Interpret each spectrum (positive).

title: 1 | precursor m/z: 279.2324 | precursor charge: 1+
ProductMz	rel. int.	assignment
81.070	1.000	C6H9+
95.086	0.922	C7H11+
109.101	0.809	C8H13+
279.232	0.459	precursor
123.117	0.441	C9H15+
137.133	0.172	C10H17+
80.948	0.127
121.101	0.091	C9H13+
261.221	0.077	C18H29O+ (loss of H2O)
79.054	0.075	C6H7+
93.070	0.072	C7H9+
149.023	0.071
147.117	0.066	C11H15+
97.101	0.065	C7H13+
107.085	0.064	C8H11+
135.117	0.062	C10H15+
177.127	0.056	C12H17O+
219.057	0.052
161.132	0.051	C12H17+
173.132	0.050
133.101	0.049	C10H13+
209.152	0.049
Assignment: C18H30O2, [M+H]+: FA 18:3 or an isomer (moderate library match). The chain is known only by its carbons and double bonds. (fatty acid). Observed at 6.4 min.

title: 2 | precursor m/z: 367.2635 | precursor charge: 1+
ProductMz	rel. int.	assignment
119.085	1.000	C9H11+
107.086	0.703	C8H11+
145.101	0.696	C11H13+
121.101	0.628	C9H13+
133.101	0.628	C10H13+
157.101	0.603	C12H13+
159.117	0.537	C12H15+
131.085	0.534	C10H11+
93.070	0.532	C7H9+
105.070	0.531	C8H9+
219.117	0.493
161.096	0.485	C11H13O+
109.101	0.475	C8H13+
95.086	0.458	C7H11+
81.070	0.384	C6H9+
171.116	0.372	C13H15+
209.132	0.326	C16H17+
147.117	0.301	C11H15+
173.132	0.295	C13H17+
143.085	0.282	C11H11+
91.054	0.277	C7H7+
135.080	0.273	C9H11O+
Assignment: Composition C25H35O2+; not identified further. Likely class: Prenol lipids. Observed at 5.9 min.
Structure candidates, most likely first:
CC(C=O)=CC=CC=C(C)C=CC=C(C)C=CC1C(C)=CC(O)CC1(C)C as [M+H]+ (0.19)
CC(C=O)=CC=CC=C(C)C=CC=C(C)C=CC1(O)C(C)(C)CCCC1(C)O as [M+H-H2O]+ (0.08)
none of these (0.73)

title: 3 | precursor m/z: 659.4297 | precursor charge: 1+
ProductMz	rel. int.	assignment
109.101	1.000	C8H13+
119.086	0.136	C9H11+
147.080	0.114	C10H11O+
251.179	0.108	C19H23+
195.117	0.104	C15H15+
135.080	0.099	C9H11O+
157.101	0.098	C12H13+
161.096	0.087	C11H13O+
183.117	0.086	C14H15+
173.133	0.083	C13H17+
145.101	0.079	C11H13+
133.101	0.078	C10H13+
209.133	0.076	C16H17+
149.096	0.074	C10H13O+
121.101	0.069	C9H13+
81.070	0.068	C6H9+
107.086	0.068	C8H11+
105.070	0.067	C8H9+
143.085	0.066	C11H11+
171.117	0.064	C13H15+
197.133	0.062	C15H17+
185.132	0.056	C14H17+
Assignment: C42H58O6, seen as [M+H]+. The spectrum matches Fucoxanthin, CC(=O)OC1CC(C)(C)C(=C=CC(C)=CC=CC(C)=CC=CC=C(C)C=CC=C(C)C(=O)CC23OC2(C)CC(O)CC3(C)C)C(C)(O)C1 (MSI level 2). Class: Prenol lipids. Observed at 7.7 min.

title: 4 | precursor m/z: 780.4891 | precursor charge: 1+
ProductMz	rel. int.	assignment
120.081	1.000	C8H10N+
188.143	0.524	C13H18N+
735.469	0.320	C42H63N4O7+ (loss of CH3NO)
305.186	0.272	C17H25N2O3+
86.096	0.177	C5H12N+
403.295	0.148	C24H39N2O3+
373.249	0.120	C22H33N2O3+
184.073	0.108	C9H12O4+•
288.159	0.107	C17H22NO3+
256.227	0.107	C15H30NO2+
401.242	0.103	C23H33N2O4+
588.402	0.078
234.149	0.071	C14H20NO2+
105.070	0.057	C8H9+
333.182	0.057	C18H25N2O4+
220.099	0.052
216.138	0.046	C14H18NO+
386.269	0.045	C24H36NO3+
471.357	0.041	C29H47N2O3+
499.353	0.037
238.216	0.034
130.065	0.032
Assignment: Ion C43H66N5O8+, likely [M+NH4]+ of C43H62N4O8; structure open. Likely class: Peptidomimetics. Observed at 7.5 min.

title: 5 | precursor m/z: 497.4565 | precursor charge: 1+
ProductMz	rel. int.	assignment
95.085	1.000	C7H11+
81.070	0.847	C6H9+
109.101	0.646	C8H13+
97.101	0.389	C7H13+
123.117	0.333	C9H15+
83.086	0.312	C6H11+
121.101	0.284	C9H13+
135.117	0.245	C10H15+
93.070	0.196	C7H9+
149.133	0.167	C11H17+
443.423	0.150	C31H55O+ (loss of 3 H2O)
401.376	0.144	C28H49O+ (loss of C3H12O3)
137.132	0.136	C10H17+
111.117	0.111	C8H15+
461.436	0.096	C31H57O2+ (loss of 2 H2O)
107.085	0.095	C8H11+
79.054	0.093	C6H7+
419.388	0.084	C28H51O2+ (loss of C3H10O2)
425.416	0.081	C31H53+ (loss of H8O4)
119.085	0.068	C9H11+
417.409	0.066	C29H53O+ (loss of C2H8O3)
151.148	0.056	C11H19+
Assignment: Composition C31H61O4+; not identified further. Observed at 7.9 min.

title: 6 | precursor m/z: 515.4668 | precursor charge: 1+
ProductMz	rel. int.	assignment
95.086	1.000	C7H11+
81.070	0.735	C6H9+
109.101	0.606	C8H13+
83.086	0.318	C6H11+
97.101	0.288	C7H13+
123.117	0.285	C9H15+
121.101	0.243	C9H13+
135.117	0.202	C10H15+
401.377	0.159	C28H49O+
443.424	0.152	C31H55O+ (loss of H8O4)
111.117	0.133	C8H15+
93.070	0.124	C7H9+
137.132	0.118	C10H17+
461.435	0.114	C31H57O2+ (loss of 3 H2O)
419.384	0.112
107.086	0.105	C8H11+
149.133	0.100	C11H17+
79.054	0.090	C6H7+
417.409	0.079	C29H53O+ (loss of C2H10O4)
383.368	0.067	C28H47+
425.414	0.067	C31H53+ (loss of H10O5)
151.148	0.063	C11H19+
Assignment: Ion C31H63O5+, likely [M+H]+ of C31H62O5; structure open. Observed at 7.9 min.
Structure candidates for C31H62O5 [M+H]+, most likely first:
2-[2,2,3,3-tetrakis(2-hydroxyethyl)cyclohenicosyl]ethanol, OCCC1CCCCCCCCCCCCCCCCCCC(CCO)(CCO)C1(CCO)CCO (0.07)
[2,2,3,3-tetrakis(hydroxymethyl)cyclohexacosyl]methanol, OCC1CCCCCCCCCCCCCCCCCCCCCCCC(CO)(CO)C1(CO)CO (0.06)
none of these (0.87)

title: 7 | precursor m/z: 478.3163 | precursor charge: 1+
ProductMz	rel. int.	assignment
85.028	1.000	C4H5O2+
131.085	0.487	C10H11+
201.163	0.439	C15H21+
145.101	0.419	C11H13+
91.054	0.379	C7H7+
267.209	0.330	C20H27+
81.070	0.320	C6H9+
133.101	0.313	C10H13+
93.070	0.310	C7H9+
105.070	0.283	C8H9+
117.070	0.280	C9H9+
159.116	0.278	C12H15+
107.085	0.244	C8H11+
141.055	0.242	C7H9O3+
285.220	0.241	C20H29O+
119.085	0.239	C9H11+
79.054	0.234	C6H7+
95.085	0.230	C7H11+
171.117	0.220	C13H15+
183.117	0.201	C14H15+
173.132	0.192	C13H17+
185.132	0.191	C14H17+
Assignment: Ion C27H44NO6+, likely [M+NH4]+ of C27H40O6; structure open. Likely class: Glycerolipids. Observed at 5.9 min.

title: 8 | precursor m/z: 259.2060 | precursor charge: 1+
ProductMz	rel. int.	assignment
175.148	1.000	C13H19+ (loss of C5H8O)
259.206	0.404	precursor
119.085	0.338	C9H11+
161.132	0.260	C12H17+ (loss of C6H10O)
145.101	0.258	C11H13+
159.117	0.254	C12H15+
201.163	0.216	C15H21+ (loss of C3H6O)
133.101	0.212	C10H13+
135.080	0.203	C9H11O+
123.117	0.200	C9H15+
105.070	0.152	C8H9+
111.080	0.144	C7H11O+
185.132	0.127	C14H17+ (loss of C4H10O)
85.065	0.121	C5H9O+
109.101	0.118	C8H13+
157.101	0.116	C12H13+
107.085	0.113	C8H11+
147.117	0.110	C11H15+
171.117	0.096	C13H15+ (loss of C5H12O)
241.195	0.092	C18H25+ (loss of H2O)
173.133	0.086	C13H17+ (loss of C5H10O)
176.156	0.080
Assignment: Composition C18H27O+; not identified further. Likely class: Prenol lipids. Observed at 6.5 min.

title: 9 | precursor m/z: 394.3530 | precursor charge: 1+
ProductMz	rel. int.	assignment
89.060	1.000
195.122	0.613	C8H19O5+
133.086	0.545
377.326	0.393	C21H45O5+ (loss of NH3)
85.101	0.237	C6H13+
177.112	0.094
107.070	0.067	C4H11O3+
151.097	0.066	C6H15O4+
107.994	0.058
151.174	0.054
82.886	0.048
Assignment: Ion C21H48NO5+, likely [M+NH4]+ of C21H44O5; structure open. Likely class: Organooxygen compounds. Observed at 6.1 min.
Structure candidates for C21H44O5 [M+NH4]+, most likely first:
2-[2-[2-(2-tridecoxyethoxy)ethoxy]ethoxy]ethanol, CCCCCCCCCCCCCOCCOCCOCCOCCO (0.13)
2-[2-[2-(2-tridecan-7-yloxyethoxy)ethoxy]ethoxy]ethanol, CCCCCCC(CCCCCC)OCCOCCOCCOCCO (0.06)
CCCCCCCCCCCC(C)OCCOCCOCCOCCO (in silico) (0.04)
none of these (0.77)

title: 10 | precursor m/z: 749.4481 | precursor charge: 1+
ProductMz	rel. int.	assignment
120.081	1.000	C8H10N+
305.186	0.341	C17H25N2O3+
174.128	0.329	C12H16N+
721.452	0.286	C41H61N4O7+ (loss of CO)
188.143	0.276	C13H18N+
389.279	0.217	C23H37N2O3+
387.228	0.172	C22H31N2O4+
359.233	0.155	C21H31N2O3+
105.070	0.104	C8H9+
274.144	0.088	C16H20NO3+
242.211	0.077	C14H28NO2+
86.097	0.070	C5H12N+
457.344	0.068
485.337	0.063	C29H45N2O4+
386.269	0.060	C24H36NO3+
333.181	0.048	C18H25N2O4+
140.144	0.045	C9H18N+
220.098	0.043	C12H14NO3+
224.202	0.041
574.384	0.039
202.124	0.036
358.273	0.035
Assignment: Ion C42H61N4O8+, likely [M+H]+ of C42H60N4O8; structure open. Likely class: Peptidomimetics. Observed at 7.1 min.

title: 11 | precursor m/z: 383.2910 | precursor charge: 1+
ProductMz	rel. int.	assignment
194.117	1.000	C11H16NO2+
212.128	0.605	C11H18NO3+
176.107	0.219	C11H14NO+
167.107	0.209	C10H15O2+
121.101	0.191	C9H13+
149.096	0.147	C10H13O+
166.122	0.141	C10H16NO+
342.184	0.122
134.096	0.116	C9H12N+
324.254	0.104	C19H34NO3+ (loss of C2H5NO)
148.112	0.097	C10H14N+
111.044	0.046	C6H7O2+
125.060	0.039
337.689	0.030
106.065	0.029
258.711	0.028
142.143	0.027
151.954	0.027
228.840	0.026
128.131	0.025
96.081	0.024
106.051	0.024
Assignment: Ion C21H39N2O4+, likely [M+NH4]+ of C21H35NO4; structure open. Observed at 6.3 min.

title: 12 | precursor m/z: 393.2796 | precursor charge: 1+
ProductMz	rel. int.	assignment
119.085	1.000	C9H11+
145.101	0.977	C11H13+
93.070	0.793	C7H9+
157.101	0.699	C12H13+
105.070	0.697	C8H9+
133.101	0.677	C10H13+
107.086	0.575	C8H11+
131.085	0.575	C10H11+
159.117	0.571	C12H15+
121.101	0.555	C9H13+
95.086	0.548	C7H11+
81.070	0.546	C6H9+
95.049	0.442	C6H7O+
143.086	0.394	C11H11+
109.101	0.389	C8H13+
171.117	0.370	C13H15+
183.117	0.322	C14H15+
147.117	0.312	C11H15+
91.054	0.309	C7H7+
135.116	0.297	C10H15+
169.101	0.281	C13H13+
161.096	0.280	C11H13O+
Assignment: Ion C27H37O2+, likely [M+H]+ of C27H36O2; structure open. Likely class: Prenol lipids. Observed at 6.2 min.
Structure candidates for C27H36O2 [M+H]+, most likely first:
3-hydroxy-10'-apo-alpha-carotenal, CC(C=CC=O)=CC=CC=C(C)C=CC=C(C)C=CC1C(C)=CC(O)CC1(C)C (0.37)
none of these (0.63)

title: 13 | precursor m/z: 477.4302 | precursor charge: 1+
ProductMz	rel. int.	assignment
417.373	1.000	C28H49O2+ (loss of C3H8O)
81.034	0.374	C5H5O+
95.086	0.303	C7H11+
81.070	0.268	C6H9+
399.363	0.229	C28H47O+ (loss of C3H10O2)
121.101	0.146	C9H13+
415.395	0.141	C29H51O+ (loss of C2H6O2)
433.402	0.133	C29H53O2+ (loss of C2H4O)
109.101	0.131	C8H13+
95.049	0.123	C6H7O+
119.086	0.122	C9H11+
133.101	0.119	C10H13+
93.070	0.116	C7H9+
91.054	0.115	C7H7+
97.101	0.104	C7H13+
137.096	0.097	C9H13O+
123.080	0.089	C8H11O+
79.054	0.089	C6H7+
105.070	0.085	C8H9+
83.085	0.081	C6H11+
135.116	0.076	C10H15+
107.085	0.076	C8H11+
Assignment: Ion C31H57O3+, likely [M+H]+ of C31H56O3; structure open. Observed at 7.7 min.

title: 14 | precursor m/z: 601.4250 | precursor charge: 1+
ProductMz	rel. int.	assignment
121.101	1.000	C9H13+
119.085	0.524	C9H11+
107.085	0.478	C8H11+
105.070	0.463	C8H9+
93.070	0.430	C7H9+
133.101	0.420	C10H13+
145.101	0.410	C11H13+
159.117	0.344	C12H15+
135.117	0.342	C10H15+
109.101	0.339	C8H13+
157.101	0.304	C12H13+
131.085	0.288	C10H11+
81.070	0.251	C6H9+
143.085	0.250	C11H11+
171.117	0.241	C13H15+
147.117	0.215	C11H15+
95.086	0.214	C7H11+
183.116	0.211	C14H15+
195.116	0.211	C15H15+
173.132	0.201	C13H17+
521.324	0.198
169.101	0.182	C13H13+
Assignment: Composition C40H57O4+; not identified further. Likely class: Prenol lipids. Observed at 6.1 min.

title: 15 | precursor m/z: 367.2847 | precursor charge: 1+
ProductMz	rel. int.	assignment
317.248	1.000	C21H33O2+ (loss of CH6O2)
165.127	0.696	C11H17O+
349.274	0.652	C22H37O3+ (loss of H2O)
335.257	0.257	C21H35O3+ (loss of CH4O)
289.252	0.255	C20H33O+ (loss of C2H6O3)
209.190	0.210	C14H25O+
81.070	0.182	C6H9+
99.080	0.168	C6H11O+
119.085	0.162	C9H11+
95.086	0.145	C7H11+
107.086	0.110	C8H11+
105.070	0.100	C8H9+
161.132	0.097	C12H17+
109.065	0.095	C7H9O+
109.101	0.093	C8H13+
133.101	0.092	C10H13+
177.127	0.091	C12H17O+
121.101	0.084	C9H13+
121.065	0.067	C8H9O+
147.117	0.065	C11H15+
175.148	0.065	C13H19+
93.070	0.065	C7H9+
Assignment: Composition C22H39O4+; not identified further. Observed at 6.7 min.

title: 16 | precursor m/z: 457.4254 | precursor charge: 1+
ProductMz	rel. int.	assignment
95.085	1.000	C7H11+
81.070	0.800	C6H9+
109.101	0.665	C8H13+
97.101	0.496	C7H13+
83.086	0.482	C6H11+
123.117	0.315	C9H15+
111.117	0.257	C8H15+
135.116	0.253	C10H15+
385.382	0.190	C28H49+ (loss of H8O4)
137.132	0.178	C10H17+
121.101	0.172	C9H13+
403.393	0.156	C28H51O+ (loss of 3 H2O)
107.085	0.147	C8H11+
381.372	0.139	C25H49O2+ (loss of C3H8O2)
345.351	0.137	C25H45+
421.404	0.132	C28H53O2+ (loss of 2 H2O)
93.070	0.128	C7H9+
363.363	0.117	C25H47O+ (loss of C3H10O3)
149.132	0.104	C11H17+
79.054	0.084	C6H7+
125.133	0.075	C9H17+
151.148	0.065	C11H19+
Assignment: Ion C28H57O4+, likely [M+H]+ of C28H56O4; structure open. Observed at 7.5 min.
Structure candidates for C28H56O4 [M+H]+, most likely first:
2-[1,2,2-tris(2-hydroxyethyl)cycloicosyl]ethanol, OCCC1(CCO)CCCCCCCCCCCCCCCCCCC1(CCO)CCO (0.17)
[1,2,2-tris(hydroxymethyl)cyclotetracosyl]methanol, OCC1(CO)CCCCCCCCCCCCCCCCCCCCCCC1(CO)CO (0.04)
none of these (0.79)

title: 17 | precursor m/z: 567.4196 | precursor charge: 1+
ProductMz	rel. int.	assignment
119.086	1.000	C9H11+
145.101	0.830	C11H13+
105.070	0.801	C8H9+
121.101	0.760	C9H13+
107.086	0.734	C8H11+
133.101	0.666	C10H13+
93.070	0.650	C7H9+
157.101	0.578	C12H13+
109.101	0.458	C8H13+
131.086	0.427	C10H11+
81.070	0.415	C6H9+
173.132	0.409	C13H17+
159.116	0.392	C12H15+
171.117	0.385	C13H15+
95.085	0.366	C7H11+
143.085	0.352	C11H11+
135.117	0.332	C10H15+
197.133	0.319	C15H17+
187.148	0.316	C14H19+
183.117	0.301	C14H15+
147.116	0.279	C11H15+
175.148	0.272	C13H19+
Assignment: Composition C40H55O2+; not identified further. Likely class: Prenol lipids. Observed at 7.1 min.

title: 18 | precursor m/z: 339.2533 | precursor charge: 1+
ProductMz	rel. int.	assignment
289.216	1.000	C19H29O2+ (loss of CH6O2)
321.242	0.837	C20H33O3+ (loss of H2O)
165.127	0.725	C11H17O+
261.221	0.338	C18H29O+ (loss of C2H6O3)
307.227	0.250	C19H31O3+ (loss of CH4O)
181.158	0.244	C12H21O+
99.080	0.168	C6H11O+
95.086	0.155	C7H11+
109.065	0.146	C7H9O+
177.127	0.136	C12H17O+
81.070	0.127	C6H9+
279.232	0.105	C18H31O2+ (loss of C2H4O2)
93.070	0.096	C7H9+
139.112	0.090	C9H15O+
107.086	0.088	C8H11+
119.085	0.088	C9H11+
191.143	0.078	C13H19O+
159.117	0.077	C12H15+
121.101	0.075	C9H13+
121.065	0.073	C8H9O+
271.208	0.072
163.111	0.069	C11H15O+
Assignment: Composition C20H35O4+; not identified further. Observed at 5.8 min.

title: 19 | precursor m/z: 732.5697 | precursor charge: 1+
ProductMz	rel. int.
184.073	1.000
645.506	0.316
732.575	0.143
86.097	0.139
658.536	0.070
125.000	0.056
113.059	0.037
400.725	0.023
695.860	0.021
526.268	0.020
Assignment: Not annotated. Observed at 6.9 min.

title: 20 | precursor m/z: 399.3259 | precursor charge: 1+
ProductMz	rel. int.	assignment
191.107	1.000	C12H15O2+
173.096	0.653	C12H13O+
381.315	0.540	C27H41O+ (loss of H2O)
399.326	0.428	precursor
175.112	0.297	C12H15O+
215.143	0.084	C15H19O+
241.158	0.083	C17H21O+
227.143	0.079	C16H19O+
229.158	0.069	C16H21O+
213.128	0.068	C15H17O+
201.128	0.054	C14H17O+
187.112	0.050	C13H15O+
95.086	0.046	C7H11+
147.080	0.035
81.070	0.028
83.085	0.027
97.101	0.026
109.101	0.025
145.101	0.024
199.111	0.022
269.190	0.022
382.673	0.020
Assignment: Ion C27H43O2+, likely [M+H]+ of C27H42O2; structure open. Likely class: Steroids and steroid derivatives. Observed at 7.6 min.
Structure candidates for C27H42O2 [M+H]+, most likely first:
CC(C)CCCC(C)C1CCC2C3=C(CCC21C)C1(C)CCC(O)CC1=CC3=O (0.44)
CC1=C(C=CC2=CCCC3(C)C2CCC3C(C)CCCC(C)C)CC(O)CC1=O (0.06)
none of these (0.50)

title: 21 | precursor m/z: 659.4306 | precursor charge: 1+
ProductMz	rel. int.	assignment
109.101	1.000	C8H13+
119.086	0.140	C9H11+
147.080	0.131	C10H11O+
157.101	0.118	C12H13+
135.080	0.102	C9H11O+
149.096	0.093	C10H13O+
107.086	0.087	C8H11+
133.101	0.077	C10H13+
145.101	0.077	C11H13+
105.070	0.072	C8H9+
161.096	0.070	C11H13O+
213.127	0.069	C15H17O+
171.117	0.068	C13H15+
195.117	0.066	C15H15+
121.101	0.065	C9H13+
173.132	0.064	C13H17+
159.080	0.062	C11H11O+
143.085	0.061	C11H11+
197.132	0.057	C15H17+
183.117	0.056	C14H15+
131.086	0.055	C10H11+
199.148	0.055	C15H19+
Assignment: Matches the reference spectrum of Fucoxanthin. Formula C42H58O6, ion [M+H]+, structure CC(=O)OC1CC(C)(C)C(=C=CC(C)=CC=CC(C)=CC=CC=C(C)C=CC=C(C)C(=O)CC23OC2(C)CC(O)CC3(C)C)C(C)(O)C1. Stereochemistry is not determined. Belongs to Lipids and lipid-like molecules > Prenol lipids. Observed at 6.9 min.

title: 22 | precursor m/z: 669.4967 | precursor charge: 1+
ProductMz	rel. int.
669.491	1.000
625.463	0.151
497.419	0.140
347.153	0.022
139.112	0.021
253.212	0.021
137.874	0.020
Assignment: No annotation. Observed at 6.6 min.

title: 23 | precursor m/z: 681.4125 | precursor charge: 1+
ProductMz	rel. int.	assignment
681.413	1.000	precursor
603.379	0.142	C40H52NaO3+ (loss of C2H6O3)
527.311	0.110	C33H44NaO4+
663.403	0.073	C42H56NaO5+ (loss of H2O)
449.281	0.047	C31H38NaO+
109.101	0.040	C8H13+
621.395	0.036	C42H53O4+ (loss of H5NaO2)
467.296	0.026	C33H39O2+
268.761	0.024
509.300	0.024	C33H42NaO3+
369.334	0.022
275.989	0.022
105.070	0.021	C8H9+
172.155	0.021
Assignment: Ion C42H58NaO6+, likely [M+Na]+ of C42H58O6; structure open. Likely class: Prenol lipids. Observed at 7.6 min.
Structure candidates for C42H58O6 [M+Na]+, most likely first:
Fucoxanthin, CC(=O)OC1CC(C)(C)C(=C=CC(C)=CC=CC(C)=CC=CC=C(C)C=CC=C(C)C(=O)CC23OC2(C)CC(O)CC3(C)C)C(C)(O)C1 (0.30)
none of these (0.70)

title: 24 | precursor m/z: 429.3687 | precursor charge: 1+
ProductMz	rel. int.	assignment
97.101	1.000	C7H13+
83.086	0.617	C6H11+
111.117	0.541	C8H15+
85.101	0.244	C6H13+
125.132	0.198	C9H17+
165.091	0.132	C10H13O2+
386.362	0.107	C23H48NO3+ (loss of HNCO)
81.070	0.087	C6H9+
429.369	0.070	precursor
95.085	0.058	C7H11+
139.148	0.043	C10H19+
99.117	0.037
153.164	0.035
401.024	0.032
222.034	0.031
Assignment: Ion C24H49N2O4+, likely [M+H]+ of C24H48N2O4; structure open. Observed at 7.9 min.
Structure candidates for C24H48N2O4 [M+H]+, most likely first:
NC(=O)OCCCCCCCCCCCCCCCCCCCCCCOC(N)=O (in silico) (0.13)
none of these (0.87)

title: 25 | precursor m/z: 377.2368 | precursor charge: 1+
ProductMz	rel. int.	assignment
119.016	1.000	C4H7O2S+
105.000	0.606	C3H5O2S+
85.101	0.129	C6H13+
87.044	0.101	C4H7O2+
191.037	0.079	C7H11O4S+
77.006	0.056	C2H5OS+
137.026	0.051	C4H9O3S+
289.864	0.030
123.011	0.027
228.802	0.023
347.057	0.023
Assignment: Ion C19H37O5S+, likely [M+H]+ of C19H36O5S; structure open. Likely class: Carboxylic acids and derivatives. Observed at 5.9 min.

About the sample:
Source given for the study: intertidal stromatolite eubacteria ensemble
Instrument: Q Exactive
Preparation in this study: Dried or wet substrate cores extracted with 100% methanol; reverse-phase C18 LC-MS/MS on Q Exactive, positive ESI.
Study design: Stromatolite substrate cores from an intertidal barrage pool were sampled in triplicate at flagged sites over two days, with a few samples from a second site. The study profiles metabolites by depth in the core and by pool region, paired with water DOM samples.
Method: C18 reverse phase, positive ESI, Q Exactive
Material: stromatolite substrate core
Core depth: top
Extract: methanol (100%)
Time: day 2
Setting: Middle of pool
Data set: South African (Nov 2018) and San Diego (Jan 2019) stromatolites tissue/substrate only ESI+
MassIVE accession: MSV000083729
